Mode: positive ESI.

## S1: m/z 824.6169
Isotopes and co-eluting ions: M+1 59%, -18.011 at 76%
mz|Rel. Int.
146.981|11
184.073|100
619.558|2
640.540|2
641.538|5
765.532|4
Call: C47H87NO8P+; most likely C47H86NO8P as [M+H]+. No structure assigned. Class: Glycerophospholipids. Estimated probability 0.90. Observed at 879 s. Collision energy 30.
Peak formulas, by exact mass: 184.073 C5H15NO4P+

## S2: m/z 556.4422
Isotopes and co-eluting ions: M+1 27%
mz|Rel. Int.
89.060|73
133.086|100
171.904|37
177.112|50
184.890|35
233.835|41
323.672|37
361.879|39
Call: C28H62NO9+; most likely C28H58O9 as [M+NH4]+. No structure assigned. Class: Organooxygen compounds. Estimated probability 0.92. Observed at 885 s. Collision energy 30.
Structure candidates for C28H58O9 [M+NH4]+, most likely first: Octaethylene glycol monododecyl ether, CCCCCCCCCCCCOCCOCCOCCOCCOCCOCCOCCOCCO 46%; CCCCCCOCCOCCOCCOCCOCCOCCOCCOCCOCCCCCC 7%; none of these 47%
Peak formulas, by exact mass: 177.112 C8H17O4+; 133.086 C6H13O3+; 89.060 C4H9O2+

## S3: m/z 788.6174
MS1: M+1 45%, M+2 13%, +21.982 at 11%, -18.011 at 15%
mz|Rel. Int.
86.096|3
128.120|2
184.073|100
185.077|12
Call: Fragments are those of a phosphatidylcholine. Mass fits PC 36:1, C44H86NO8P, as [M+H]+. Observed at 887 s. Collision energy 30.
Peak formulas, by exact mass: 184.073 C5H15NO4P+

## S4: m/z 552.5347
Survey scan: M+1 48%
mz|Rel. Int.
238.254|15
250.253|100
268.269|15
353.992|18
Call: Ion formula C35H70NO3+; adduct and structure open. Class: Sphingolipids. Estimated probability 1.00. Observed at 887 s. Collision energy 30.
Peak formulas, by exact mass: 250.253 C17H32N+

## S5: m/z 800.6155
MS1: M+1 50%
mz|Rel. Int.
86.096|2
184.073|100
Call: C45H87NO8P+; most likely C45H86NO8P as [M+H]+. No structure assigned. Class: Glycerophospholipids. Estimated probability 0.98. Observed at 888 s. Collision energy 30.
Peak formulas, by exact mass: 184.073 C5H15NO4P+

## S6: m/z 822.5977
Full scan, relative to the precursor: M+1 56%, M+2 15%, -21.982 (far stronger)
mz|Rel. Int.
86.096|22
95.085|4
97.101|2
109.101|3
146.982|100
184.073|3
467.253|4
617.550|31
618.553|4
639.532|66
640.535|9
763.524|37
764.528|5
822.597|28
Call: Tentative composition C45H86NNaO8P+. Observed at 890 s. Collision energy 30.
Peak formulas, by exact mass: 822.597 precursor; 763.524 C42H77NaO8P+ (C3H9N lost); 617.550 C40H73O4+; 146.982 C2H5NaO4P+; 86.096 C5H12N+

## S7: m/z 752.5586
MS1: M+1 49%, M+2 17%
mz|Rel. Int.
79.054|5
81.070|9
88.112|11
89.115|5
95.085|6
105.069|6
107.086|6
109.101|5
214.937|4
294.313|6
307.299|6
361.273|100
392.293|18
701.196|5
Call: Ion formula C43H79NO7P+; adduct and structure open. Class: Glycerophospholipids. Estimated probability 1.00. Observed at 890 s. Collision energy 30.
Peak formulas, by exact mass: 392.293 C27H38NO+; 361.273 C23H37O3+; 307.299 C21H39O+; 109.101 C8H13+; 107.086 C8H11+; 105.069 C8H9+; 95.085 C7H11+; 88.112 C5H14N+; 81.070 C6H9+; 79.054 C6H7+

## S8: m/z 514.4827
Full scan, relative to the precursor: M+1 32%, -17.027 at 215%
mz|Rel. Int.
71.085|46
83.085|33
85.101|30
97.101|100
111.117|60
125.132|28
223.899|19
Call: Ion formula C31H64NO4+; adduct and structure open. Estimated probability 0.99. Observed at 890 s. Collision energy 30.
Peak formulas, by exact mass: 125.132 C9H17+; 111.117 C8H15+; 97.101 C7H13+; 85.101 C6H13+; 83.085 C6H11+; 71.085 C5H11+

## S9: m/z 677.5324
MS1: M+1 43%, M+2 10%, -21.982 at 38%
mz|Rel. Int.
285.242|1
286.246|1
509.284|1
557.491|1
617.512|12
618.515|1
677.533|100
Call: C39H74NaO7+; most likely C39H74O7 as [M+Na]+. No structure assigned. Estimated probability 0.97. Observed at 893 s. Collision energy 30.
Peak formulas, by exact mass: 677.533 precursor; 617.512 C37H70NaO5+ (C2H4O2 lost); 557.491 C37H65O3+; 285.242 C17H33O3+

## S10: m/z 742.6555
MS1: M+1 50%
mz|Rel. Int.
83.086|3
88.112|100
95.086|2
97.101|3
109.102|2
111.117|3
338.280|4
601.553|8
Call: Level 4: C44H88NO7+. Observed at 893 s. Collision energy 30.
Peak formulas, by exact mass: 88.112 C5H14N+

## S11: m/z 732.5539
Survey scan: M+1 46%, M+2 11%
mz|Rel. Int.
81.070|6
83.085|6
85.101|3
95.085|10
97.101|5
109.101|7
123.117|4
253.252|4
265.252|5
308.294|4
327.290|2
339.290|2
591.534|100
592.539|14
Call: phosphatidylethanolamine; PE 35:1; C40H78NO8P; [M+H]+. Observed at 894 s. Collision energy 30.
Peak formulas, by exact mass: 591.534 C38H71O4+; 265.252 C18H33O+; 253.252 C17H33O+; 109.101 C8H13+; 97.101 C7H13+; 95.085 C7H11+; 83.085 C6H11+; 81.070 C6H9+

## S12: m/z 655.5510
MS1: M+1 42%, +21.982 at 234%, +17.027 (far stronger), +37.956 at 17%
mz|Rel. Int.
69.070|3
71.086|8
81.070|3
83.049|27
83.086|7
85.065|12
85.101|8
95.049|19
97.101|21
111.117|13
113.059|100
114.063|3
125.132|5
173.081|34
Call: C39H75O7+; most likely C39H74O7 as [M+H]+. No structure assigned. This ion alone may not settle the call. Estimated probability 0.90. Observed at 894 s. Collision energy 30.
Peak formulas, by exact mass: 173.081 C8H13O4+; 125.132 C9H17+; 113.059 C6H9O2+; 111.117 C8H15+; 97.101 C7H13+; 95.049 C6H7O+; 85.101 C6H13+; 85.065 C5H9O+; 83.086 C6H11+; 83.049 C5H7O+; 71.086 C5H11+

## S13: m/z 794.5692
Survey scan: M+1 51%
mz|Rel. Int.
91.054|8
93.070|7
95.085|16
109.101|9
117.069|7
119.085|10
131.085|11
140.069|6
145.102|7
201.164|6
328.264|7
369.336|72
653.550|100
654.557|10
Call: PE 40:5, C45H80NO8P, [M+H]+; phosphatidylethanolamine by its class-specific fragments. Observed at 894 s. Collision energy 30.
Peak formulas, by exact mass: 654.557 C39H77NO4P+; 653.550 C43H73O4+; 369.336 C23H45O3+; 201.164 C15H21+; 145.102 C11H13+; 131.085 C10H11+; 119.085 C9H11+; 117.069 C9H9+; 109.101 C8H13+; 95.085 C7H11+; 93.070 C7H9+; 91.054 C7H7+

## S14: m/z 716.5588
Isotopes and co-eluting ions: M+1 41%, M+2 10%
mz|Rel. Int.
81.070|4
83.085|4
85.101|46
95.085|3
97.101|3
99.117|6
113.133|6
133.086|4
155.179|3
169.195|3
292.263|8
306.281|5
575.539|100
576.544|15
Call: Ion formula C40H79NO7P+; adduct and structure open. Class: Glycerophospholipids. Estimated probability 0.97. Observed at 897 s. Collision energy 30.
Peak formulas, by exact mass: 575.539 C38H71O3+; 292.263 C19H34NO+; 113.133 C8H17+; 99.117 C7H15+; 85.101 C6H13+; 83.085 C6H11+

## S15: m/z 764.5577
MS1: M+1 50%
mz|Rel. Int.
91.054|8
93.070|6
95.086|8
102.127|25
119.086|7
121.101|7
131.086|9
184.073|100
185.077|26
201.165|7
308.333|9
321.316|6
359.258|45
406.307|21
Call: ether phosphatidylcholine; PC O-36:6; C44H78NO7P; [M+H]+. Only the total of carbons and double bonds is known. Observed at 897 s. Collision energy 30.
Peak formulas, by exact mass: 406.307 C21H45NO4P+; 359.258 C23H35O3+; 184.073 C5H15NO4P+; 131.086 C10H11+; 121.101 C9H13+; 119.086 C9H11+; 102.127 C6H16N+; 95.086 C7H11+; 93.070 C7H9+; 91.054 C7H7+

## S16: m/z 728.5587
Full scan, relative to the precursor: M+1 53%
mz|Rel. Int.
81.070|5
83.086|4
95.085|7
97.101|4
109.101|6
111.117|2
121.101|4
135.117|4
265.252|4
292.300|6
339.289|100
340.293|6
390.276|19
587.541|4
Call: C41H79NO7P+; most likely C41H78NO7P as [M+H]+. No structure assigned. Class: Glycerophospholipids. Estimated probability 0.98. Observed at 897 s. Collision energy 30.
Peak formulas, by exact mass: 390.276 C20H41NO4P+; 339.289 C21H39O3+; 292.300 C20H38N+; 135.117 C10H15+; 121.101 C9H13+; 109.101 C8H13+; 97.101 C7H13+; 95.085 C7H11+; 83.086 C6H11+; 81.070 C6H9+

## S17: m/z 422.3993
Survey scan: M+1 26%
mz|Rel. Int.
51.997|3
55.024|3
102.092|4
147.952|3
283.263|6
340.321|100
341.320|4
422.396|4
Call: Ion formula C27H52NO2+; adduct and structure open. Estimated probability 0.96. Observed at 897 s. Collision energy 30.
Peak formulas, by exact mass: 422.396 precursor; 340.321 C21H42NO2+ (C6H10 lost); 283.263 C18H35O2+

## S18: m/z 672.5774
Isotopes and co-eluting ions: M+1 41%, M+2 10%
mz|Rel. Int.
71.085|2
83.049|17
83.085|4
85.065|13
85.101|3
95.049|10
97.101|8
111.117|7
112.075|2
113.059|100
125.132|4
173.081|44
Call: Tentative composition C39H78NO7+. Estimated probability 0.82. Observed at 899 s. Collision energy 30.
Peak formulas, by exact mass: 173.081 C8H13O4+; 113.059 C6H9O2+; 111.117 C8H15+; 97.101 C7H13+; 95.049 C6H7O+; 85.065 C5H9O+; 83.085 C6H11+; 83.049 C5H7O+

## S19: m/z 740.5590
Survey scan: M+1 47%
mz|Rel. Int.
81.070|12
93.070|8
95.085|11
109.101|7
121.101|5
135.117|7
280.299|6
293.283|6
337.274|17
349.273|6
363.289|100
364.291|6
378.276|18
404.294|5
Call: Ion formula C42H79NO7P+; adduct and structure open. Class: Glycerophospholipids. Estimated probability 1.00. Observed at 899 s. Collision energy 30.
Peak formulas, by exact mass: 404.294 C28H38NO+; 378.276 C19H41NO4P+; 363.289 C23H39O3+; 349.273 C22H37O3+; 337.274 C21H37O3+; 293.283 C20H37O+; 280.299 C19H38N+; 135.117 C10H15+; 121.101 C9H13+; 109.101 C8H13+; 95.085 C7H11+; 93.070 C7H9+; 81.070 C6H9+

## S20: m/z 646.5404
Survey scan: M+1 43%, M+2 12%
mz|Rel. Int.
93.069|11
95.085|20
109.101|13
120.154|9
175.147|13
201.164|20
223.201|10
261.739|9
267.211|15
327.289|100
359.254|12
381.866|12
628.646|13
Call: Tentative composition C40H72NO5+. Observed at 900 s. Collision energy 30.
Peak formulas, by exact mass: 327.289 C20H39O3+; 267.211 C20H27+; 201.164 C15H21+; 175.147 C13H19+; 109.101 C8H13+; 95.085 C7H11+; 93.069 C7H9+

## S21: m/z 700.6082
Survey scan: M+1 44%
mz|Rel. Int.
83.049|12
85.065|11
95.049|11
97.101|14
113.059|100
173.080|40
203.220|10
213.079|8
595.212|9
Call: Ion formula C41H82NO7+; adduct and structure open. Estimated probability 0.95. Observed at 900 s. Collision energy 30.
Peak formulas, by exact mass: 173.080 C8H13O4+; 113.059 C6H9O2+; 97.101 C7H13+; 95.049 C6H7O+; 85.065 C5H9O+; 83.049 C5H7O+

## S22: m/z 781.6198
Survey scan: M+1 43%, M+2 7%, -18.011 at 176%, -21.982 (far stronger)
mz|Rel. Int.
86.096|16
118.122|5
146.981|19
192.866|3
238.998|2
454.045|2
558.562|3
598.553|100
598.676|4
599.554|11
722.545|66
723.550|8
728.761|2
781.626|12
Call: C43H87N2NaO6P+; most likely C43H87N2O6P as [M+Na]+. No structure assigned. Class: Sphingolipids. Estimated probability 0.95. Observed at 902 s. Collision energy 30.
Peak formulas, by exact mass: 781.626 precursor; 722.545 C40H78NNaO6P+ (C3H9N lost); 146.981 C2H5NaO4P+; 118.122 C6H16NO+; 86.096 C5H12N+

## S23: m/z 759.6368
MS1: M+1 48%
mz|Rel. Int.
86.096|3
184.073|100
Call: [M+H]+ of SM 38:1;O2, C43H87N2O6P. Estimated probability 1.00. Observed at 903 s. Collision energy 30.
Peak formulas, by exact mass: 184.073 C5H15NO4P+

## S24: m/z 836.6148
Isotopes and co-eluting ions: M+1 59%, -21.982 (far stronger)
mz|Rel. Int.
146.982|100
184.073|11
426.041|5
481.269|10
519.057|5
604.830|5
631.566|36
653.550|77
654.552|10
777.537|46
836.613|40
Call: [M+Na]+ of PC 38:2, C46H88NO8P. This ion alone may not settle the call. Estimated probability 0.93. Observed at 904 s. Collision energy 30.
Peak formulas, by exact mass: 836.613 precursor; 777.537 C43H79NaO8P+ (C3H9N lost); 653.550 C43H73O4+; 631.566 C41H75O4+; 481.269 C24H43NaO6P+; 146.982 C2H5NaO4P+

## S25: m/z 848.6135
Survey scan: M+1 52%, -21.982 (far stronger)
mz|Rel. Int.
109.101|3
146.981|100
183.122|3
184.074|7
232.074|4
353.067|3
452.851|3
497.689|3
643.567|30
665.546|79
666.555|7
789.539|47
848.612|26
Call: Tentative composition C47H88NNaO8P+. Observed at 904 s. Collision energy 30.
Peak formulas, by exact mass: 848.612 precursor; 789.539 C44H79NaO8P+ (C3H9N lost); 666.555 C38H78NNaO4P+; 146.981 C2H5NaO4P+

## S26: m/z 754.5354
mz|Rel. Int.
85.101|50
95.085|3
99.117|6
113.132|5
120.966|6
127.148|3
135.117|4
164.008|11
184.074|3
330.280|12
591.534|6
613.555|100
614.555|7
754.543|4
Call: [M+Na]+ of PE 35:1, C40H78NO8P. This ion alone may not settle the call. Estimated probability 0.92. Observed at 904 s. Collision energy 30.
Peak formulas, by exact mass: 754.543 precursor; 591.534 C38H71O4+; 164.008 C2H8NNaO4P+; 113.132 C8H17+; 99.117 C7H15+; 85.101 C6H13+

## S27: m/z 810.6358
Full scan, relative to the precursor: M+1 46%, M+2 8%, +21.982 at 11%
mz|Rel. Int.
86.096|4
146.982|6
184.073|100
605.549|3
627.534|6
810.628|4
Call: Ion formula C47H89NO7P+; adduct and structure open. Class: Glycerophospholipids. Estimated probability 0.98. Observed at 904 s. Collision energy 30.
Peak formulas, by exact mass: 810.628 precursor; 627.534 C41H71O4+; 184.073 C5H15NO4P+

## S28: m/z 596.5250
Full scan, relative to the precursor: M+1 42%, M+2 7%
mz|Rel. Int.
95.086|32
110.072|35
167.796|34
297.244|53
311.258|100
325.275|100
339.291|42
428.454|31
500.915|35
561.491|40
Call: Ion formula C36H70NO5+; adduct and structure open. Class: Glycerolipids. Estimated probability 1.00. Observed at 905 s. Collision energy 30.
Peak formulas, by exact mass: 325.275 C23H35N+•; 311.258 C19H35O3+; 297.244 C21H31N+•; 95.086 C7H11+

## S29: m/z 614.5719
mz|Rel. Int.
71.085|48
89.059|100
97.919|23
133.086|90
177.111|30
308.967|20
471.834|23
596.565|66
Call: Ion formula C37H76NO5+; adduct and structure open. Class: Sphingolipids. Estimated probability 0.95. Observed at 906 s. Collision energy 30.
Peak formulas, by exact mass: 71.085 C5H11+

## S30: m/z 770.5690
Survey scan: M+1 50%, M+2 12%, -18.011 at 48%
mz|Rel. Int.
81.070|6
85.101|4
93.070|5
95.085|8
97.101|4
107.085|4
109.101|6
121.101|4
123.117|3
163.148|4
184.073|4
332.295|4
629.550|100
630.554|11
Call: phosphatidylethanolamine; PE 38:3; C43H80NO8P; [M+H]+. Sum composition; the individual chains are not resolved. Observed at 906 s. Collision energy 30.
Peak formulas, by exact mass: 629.550 C41H73O4+; 163.148 C12H19+; 121.101 C9H13+; 109.101 C8H13+; 107.085 C8H11+; 95.085 C7H11+; 93.070 C7H9+; 81.070 C6H9+

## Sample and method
Acquired on: Thermo Orbitrap ID-X Tribrid
Method: positive mode lipidomics, C18
Run type: pooled QC
Run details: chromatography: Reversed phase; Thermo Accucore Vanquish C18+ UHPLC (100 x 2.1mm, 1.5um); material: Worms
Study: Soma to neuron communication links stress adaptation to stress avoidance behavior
